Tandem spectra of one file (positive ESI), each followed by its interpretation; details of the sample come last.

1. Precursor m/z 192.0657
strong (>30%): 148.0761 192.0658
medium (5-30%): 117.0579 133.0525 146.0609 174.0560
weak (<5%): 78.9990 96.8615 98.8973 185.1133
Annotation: Ion C10H10NO3+, likely [M+H]+ of C10H9NO3; structure open. Likely class: Indoles and derivatives.
Candidates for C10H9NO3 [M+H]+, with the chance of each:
  5-Methoxy-1H-indole-3-carboxylic acid, COc1ccc2[nH]cc(C(=O)O)c2c1, p=0.09
  5-methoxyindole-1-carboxylic acid, COc1ccc2c(ccn2C(=O)O)c1, p=0.04
  not listed, p=0.87
Peak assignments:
  133.0525 C8H7NO+•
  146.0609 C9H8NO+ loss of CH2O2
  148.0761 C9H10NO+ loss of CO2
  174.0560 C10H8NO2+ loss of H2O
  192.0658 precursor

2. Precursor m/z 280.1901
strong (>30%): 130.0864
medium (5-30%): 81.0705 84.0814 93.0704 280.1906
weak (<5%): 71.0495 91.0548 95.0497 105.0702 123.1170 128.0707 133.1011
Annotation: Level 3: related to FA 10:2 amide of valine, with +C (+12.0000 Da). That gives C16H25NO3 ([M+H]+). The formula is firmer than the structure.
Peak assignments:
  81.0705 C6H9+ loss of C10H17NO3
  84.0814 C5H10N+ loss of C11H16O3
  91.0548 C7H7+ loss of C9H19NO3
  93.0704 C7H9+ loss of C9H17NO3
  95.0497 C6H7O+ loss of C10H19NO2
  105.0702 C8H9+ loss of C8H17NO3
  123.1170 C9H15+ loss of C7H11NO3
  128.0707 C6H10NO2+ loss of C10H16O
  130.0864 C6H12NO2+ loss of C10H14O
  133.1011 C10H13+ loss of C6H13NO3
  280.1906 precursor

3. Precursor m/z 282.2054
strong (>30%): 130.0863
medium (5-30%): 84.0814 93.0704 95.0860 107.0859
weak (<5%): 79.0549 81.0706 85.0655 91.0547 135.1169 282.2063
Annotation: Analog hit: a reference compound | CCCCCCCCCC(=O)N=C(C(=O)O)C(C)C | [M+H]+ | delta +12.0000 | +C. Formula C16H27NO3, [M+H]+. The link is tentative.
Peak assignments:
  79.0549 C6H7+
  81.0706 C6H9+
  84.0814 C5H10N+ loss of C11H18O3
  85.0655 C5H9O+ loss of C11H19NO2
  91.0547 C7H7+ loss of C9H21NO3
  93.0704 C7H9+ loss of C9H19NO3
  95.0860 C7H11+ loss of C9H17NO3
  107.0859 C8H11+ loss of C8H17NO3
  130.0863 C6H12NO2+ loss of C10H16O
  135.1169 C10H15+ loss of C6H13NO3
  282.2063 precursor

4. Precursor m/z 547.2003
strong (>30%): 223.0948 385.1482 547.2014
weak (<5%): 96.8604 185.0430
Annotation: Ion C22H36NaO14+, likely [M+Na]+ of C22H36O14; structure open.
Peak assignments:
  223.0948 C10H16NaO4+
  385.1482 C16H26NaO9+ loss of C6H10O5
  547.2014 precursor

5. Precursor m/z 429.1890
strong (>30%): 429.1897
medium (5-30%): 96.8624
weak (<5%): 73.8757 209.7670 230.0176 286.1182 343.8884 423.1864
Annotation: No confident match or formula.

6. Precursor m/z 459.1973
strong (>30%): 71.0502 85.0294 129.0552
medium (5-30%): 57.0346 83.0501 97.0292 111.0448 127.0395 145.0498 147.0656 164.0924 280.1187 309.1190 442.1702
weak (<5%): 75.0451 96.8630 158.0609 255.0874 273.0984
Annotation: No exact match. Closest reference: {[2-O-(6-Deoxy-alpha-L-mannopyranosyl)-beta-D-glucopyranosyl]oxy}(4-hydroxyphenyl)acetonitrile, CC1OC(OC2C(OC(C#N)c3ccc(O)cc3)OC(CO)C(O)C2O)C(O)C(O)C1O ([M+NH4]+ 475.1922), shifted by -15.9949 (-O). Formula C20H27NO10, [M+NH4]+. Most simply one oxygen fewer (a deoxy form), position undetermined. The formula is firmer than the structure.
Peak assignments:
  57.0346 C3H5O+
  71.0502 C4H7O+
  75.0451 C3H7O2+
  83.0501 C5H7O+
  85.0294 C4H5O2+
  97.0292 C5H5O2+
  111.0448 C6H7O2+
  127.0395 C6H7O3+
  129.0552 C6H9O3+
  145.0498 C6H9O4+
  147.0656 C6H11O4+
  164.0924 C6H14NO4+
  255.0874 C12H15O6+
  273.0984 C12H17O7+ loss of C8H14N2O3
  280.1187 C14H18NO5+ loss of C6H13NO5
  309.1190 C12H21O9+ loss of C8H10N2O

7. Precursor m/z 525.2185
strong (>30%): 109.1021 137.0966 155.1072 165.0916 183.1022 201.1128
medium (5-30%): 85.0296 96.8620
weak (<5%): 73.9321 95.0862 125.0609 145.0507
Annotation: Ion formula C22H37O14+; adduct and structure open.
Peak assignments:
  85.0296 C4H5O2+
  95.0862 C7H11+
  109.1021 C8H13+
  125.0609 C7H9O2+
  137.0966 C9H13O+
  145.0507 C6H9O4+
  155.1072 C9H15O2+
  165.0916 C10H13O2+
  183.1022 C10H15O3+
  201.1128 C10H17O4+

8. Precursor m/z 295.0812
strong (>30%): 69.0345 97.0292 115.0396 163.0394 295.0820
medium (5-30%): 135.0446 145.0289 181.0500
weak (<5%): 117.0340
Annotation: Ion formula C14H15O7+; adduct and structure open. Likely class: Cinnamic acids and derivatives. Possibly formed in the source.
Peak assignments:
  69.0345 C4H5O+
  97.0292 C5H5O2+ loss of C9H10O5
  115.0396 C5H7O3+ loss of C9H8O4
  135.0446 C8H7O2+ loss of C6H8O5
  145.0289 C9H5O2+ loss of C5H10O5
  163.0394 C9H7O3+ loss of C5H8O4
  181.0500 C9H9O4+ loss of C5H6O3
  295.0820 precursor

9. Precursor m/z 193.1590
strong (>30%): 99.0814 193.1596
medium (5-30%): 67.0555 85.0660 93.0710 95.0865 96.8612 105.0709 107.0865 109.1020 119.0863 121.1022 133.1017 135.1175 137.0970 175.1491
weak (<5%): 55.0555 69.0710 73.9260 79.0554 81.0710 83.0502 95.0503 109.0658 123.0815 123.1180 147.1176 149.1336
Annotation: Ion formula C13H21O+; adduct and structure open.
Peak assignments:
  67.0555 C5H7+ loss of C8H14O
  69.0710 C5H9+ loss of C8H12O
  83.0502 C5H7O+ loss of C8H14
  85.0660 C5H9O+ loss of C8H12
  93.0710 C7H9+ loss of C6H12O
  95.0865 C7H11+ loss of C6H10O
  99.0814 C6H11O+ loss of C7H10
  105.0709 C8H9+ loss of C5H12O
  107.0865 C8H11+ loss of C5H10O
  109.1020 C8H13+ loss of C5H8O
  119.0863 C9H11+ loss of C4H10O
  121.1022 C9H13+ loss of C4H8O
  123.1180 C9H15+ loss of C4H6O
  133.1017 C10H13+ loss of C3H8O
  135.1175 C10H15+ loss of C3H6O
  137.0970 C9H13O+ loss of C4H8
  147.1176 C11H15+ loss of C2H6O
  175.1491 C13H19+ loss of H2O
  193.1596 precursor

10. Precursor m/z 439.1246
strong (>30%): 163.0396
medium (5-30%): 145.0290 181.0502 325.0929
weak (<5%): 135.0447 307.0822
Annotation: Ion C20H23O11+, likely [M+H]+ of C20H22O11; structure open.
Candidates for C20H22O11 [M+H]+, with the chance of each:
  O=C(C=Cc1ccc(O)c(O)c1)OCC1OC(OCC2=CCOC2=O)C(O)C(O)C1O (in silico), p=0.12
  not listed, p=0.88
Peak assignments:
  145.0290 C9H5O2+
  163.0396 C9H7O3+
  181.0502 C9H9O4+
  307.0822 C15H15O7+ loss of C5H8O4
  325.0929 C15H17O8+ loss of C5H6O3

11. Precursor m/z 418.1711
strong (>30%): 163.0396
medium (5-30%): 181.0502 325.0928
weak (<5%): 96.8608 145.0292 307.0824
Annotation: Ion C18H28NO10+, likely [M+NH4]+ of C18H24O10; structure open.
Peak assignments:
  145.0292 C9H5O2+
  163.0396 C9H7O3+
  181.0502 C9H9O4+
  325.0928 C15H17O8+ loss of C3H11NO2

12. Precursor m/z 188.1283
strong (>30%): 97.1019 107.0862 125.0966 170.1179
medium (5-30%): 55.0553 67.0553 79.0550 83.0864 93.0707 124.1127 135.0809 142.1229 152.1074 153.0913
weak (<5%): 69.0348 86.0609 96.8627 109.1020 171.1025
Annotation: Ion formula C9H18NO3+; adduct and structure open. Likely class: Fatty Acyls.
Peak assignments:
  55.0553 C4H7+ loss of C5H11NO3
  67.0553 C5H7+ loss of C4H11NO3
  79.0550 C6H7+ loss of C3H11NO3
  83.0864 C6H11+ loss of C3H7NO3
  93.0707 C7H9+ loss of C2H9NO3
  97.1019 C7H13+ loss of C2H5NO3
  107.0862 C8H11+ loss of CH7NO3
  109.1020 C8H13+ loss of CH5NO3
  124.1127 C8H14N+ loss of CH2O2 + H2O
  125.0966 C8H13O+ loss of CH5NO2
  135.0809 C9H11O+ loss of 2 H2O + NH3
  142.1229 C8H16NO+ loss of CH2O2
  152.1074 C9H14NO+ loss of 2 H2O
  153.0913 C9H13O2+ loss of H2O + NH3
  170.1179 C9H16NO2+ loss of H2O

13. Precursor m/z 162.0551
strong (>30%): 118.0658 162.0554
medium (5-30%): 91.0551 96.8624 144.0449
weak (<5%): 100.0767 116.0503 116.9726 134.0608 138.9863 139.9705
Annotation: C9H7NO2, seen as [M+H]+. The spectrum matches Indole-3-carboxylic acid, O=C(O)c1c[nH]c2ccccc12 (MSI level 2). Belongs to Organoheterocyclic compounds > Indoles and derivatives.
Peak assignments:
  91.0551 C7H7+ loss of C2HNO2
  116.0503 C8H6N+ loss of CH2O2
  118.0658 C8H8N+ loss of CO2
  134.0608 C8H8NO+ loss of CO
  144.0449 C9H6NO+ loss of H2O
  162.0554 precursor

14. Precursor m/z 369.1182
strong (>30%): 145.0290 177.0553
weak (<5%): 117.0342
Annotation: Ion formula C17H21O9+; adduct and structure open.
Peak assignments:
  117.0342 C8H5O+
  145.0290 C9H5O2+
  177.0553 C10H9O3+ loss of C7H12O6

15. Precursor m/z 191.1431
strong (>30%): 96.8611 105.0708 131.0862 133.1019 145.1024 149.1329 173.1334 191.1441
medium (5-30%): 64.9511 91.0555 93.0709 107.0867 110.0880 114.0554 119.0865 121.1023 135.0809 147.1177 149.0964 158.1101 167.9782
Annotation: Ion formula C13H19O+; adduct and structure open.
Peak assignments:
  91.0555 C7H7+ loss of C6H12O
  93.0709 C7H9+ loss of C6H10O
  105.0708 C8H9+ loss of C5H10O
  107.0867 C8H11+ loss of C5H8O
  119.0865 C9H11+ loss of C4H8O
  121.1023 C9H13+ loss of C4H6O
  131.0862 C10H11+ loss of C3H8O
  133.1019 C10H13+ loss of C3H6O
  135.0809 C9H11O+ loss of C4H8
  145.1024 C11H13+ loss of C2H6O
  147.1177 C11H15+ loss of C2H4O
  149.0964 C10H13O+ loss of C3H6
  149.1329 C11H17+ loss of C2H2O
  158.1101 C12H14+•
  173.1334 C13H17+ loss of H2O
  191.1441 precursor

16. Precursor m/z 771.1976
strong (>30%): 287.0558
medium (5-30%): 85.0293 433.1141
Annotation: Ion C33H39O21+, likely [M+H]+ of C33H38O21; structure open. Likely class: Flavonoids.
Peak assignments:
  85.0293 C4H5O2+
  287.0558 C15H11O6+
  433.1141 C21H21O10+

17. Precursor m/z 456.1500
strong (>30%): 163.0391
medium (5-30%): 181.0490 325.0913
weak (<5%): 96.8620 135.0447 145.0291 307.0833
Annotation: Ion C20H26NO11+, likely [M+NH4]+ of C20H22O11; structure open.
Candidates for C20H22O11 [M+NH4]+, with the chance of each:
  O=C(C=Cc1ccc(O)c(O)c1)OCC1OC(OCC2=CCOC2=O)C(O)C(O)C1O (in silico), p=0.13
  not listed, p=0.87
Peak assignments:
  145.0291 C9H5O2+
  163.0391 C9H7O3+
  307.0833 C15H15O7+ loss of C5H11NO4

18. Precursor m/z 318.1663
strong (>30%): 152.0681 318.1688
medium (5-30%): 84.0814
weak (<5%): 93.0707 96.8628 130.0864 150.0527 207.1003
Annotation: Ion formula C16H25NNaO4+; adduct and structure open. Likely class: Carboxylic acids and derivatives. Another ion of the same compound would help confirm this.
Peak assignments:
  84.0814 C5H10N+
  130.0864 C6H12NO2+ loss of C10H13NaO2
  150.0527 C6H9NNaO2+ loss of C10H16O2
  152.0681 C6H11NNaO2+ loss of C10H14O2
  318.1688 precursor

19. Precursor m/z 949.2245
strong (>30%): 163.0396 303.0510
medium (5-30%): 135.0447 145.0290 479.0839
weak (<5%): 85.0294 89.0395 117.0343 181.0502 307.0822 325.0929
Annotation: Ion formula C42H45O25+; adduct and structure open. Likely class: Flavonoids.
Peak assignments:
  135.0447 C8H7O2+
  145.0290 C9H5O2+
  163.0396 C9H7O3+
  181.0502 C9H9O4+
  303.0510 C15H11O7+
  325.0929 C15H17O8+
  479.0839 C21H19O13+

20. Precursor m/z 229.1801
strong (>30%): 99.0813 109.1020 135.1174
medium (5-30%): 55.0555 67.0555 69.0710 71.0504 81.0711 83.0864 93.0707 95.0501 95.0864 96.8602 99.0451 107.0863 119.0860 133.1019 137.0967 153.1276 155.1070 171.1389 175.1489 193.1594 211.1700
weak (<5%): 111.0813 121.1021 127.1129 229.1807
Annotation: Ion formula C13H25O3+; adduct and structure open.
Peak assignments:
  55.0555 C4H7+ loss of C9H18O3
  67.0555 C5H7+ loss of C8H18O3
  69.0710 C5H9+ loss of C8H16O3
  71.0504 C4H7O+ loss of C9H18O2
  81.0711 C6H9+ loss of C7H16O3
  83.0864 C6H11+ loss of C7H14O3
  93.0707 C7H9+ loss of C6H16O3
  95.0501 C6H7O+ loss of C7H18O2
  95.0864 C7H11+ loss of C6H14O3
  99.0451 C5H7O2+ loss of C8H18O
  99.0813 C6H11O+ loss of C7H14O2
  107.0863 C8H11+ loss of C5H14O3
  109.1020 C8H13+ loss of C5H12O3
  119.0860 C9H11+ loss of C4H14O3
  121.1021 C9H13+ loss of C4H12O3
  127.1129 C8H15O+ loss of C5H10O2
  133.1019 C10H13+ loss of C3H12O3
  135.1174 C10H15+ loss of C3H10O3
  153.1276 C10H17O+ loss of C3H8O2
  155.1070 C9H15O2+ loss of C4H10O
  171.1389 C10H19O2+ loss of C3H6O
  175.1489 C13H19+ loss of 3 H2O
  193.1594 C13H21O+ loss of 2 H2O
  211.1700 C13H23O2+ loss of H2O
  229.1807 precursor

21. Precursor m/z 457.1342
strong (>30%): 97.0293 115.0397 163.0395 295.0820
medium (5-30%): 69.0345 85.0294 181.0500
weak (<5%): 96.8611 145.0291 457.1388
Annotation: Ion formula C20H25O12+; adduct and structure open.
Peak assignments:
  69.0345 C4H5O+
  85.0294 C4H5O2+
  97.0293 C5H5O2+
  115.0397 C5H7O3+
  163.0395 C9H7O3+
  181.0500 C9H9O4+
  295.0820 C14H15O7+ loss of C6H10O5
  457.1388 precursor

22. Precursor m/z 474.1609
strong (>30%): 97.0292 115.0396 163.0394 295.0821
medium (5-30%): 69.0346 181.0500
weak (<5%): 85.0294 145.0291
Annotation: Ion formula C20H28NO12+; adduct and structure open.
Peak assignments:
  69.0346 C4H5O+
  97.0292 C5H5O2+
  115.0396 C5H7O3+
  163.0394 C9H7O3+
  181.0500 C9H9O4+
  295.0821 C14H15O7+ loss of C6H13NO5
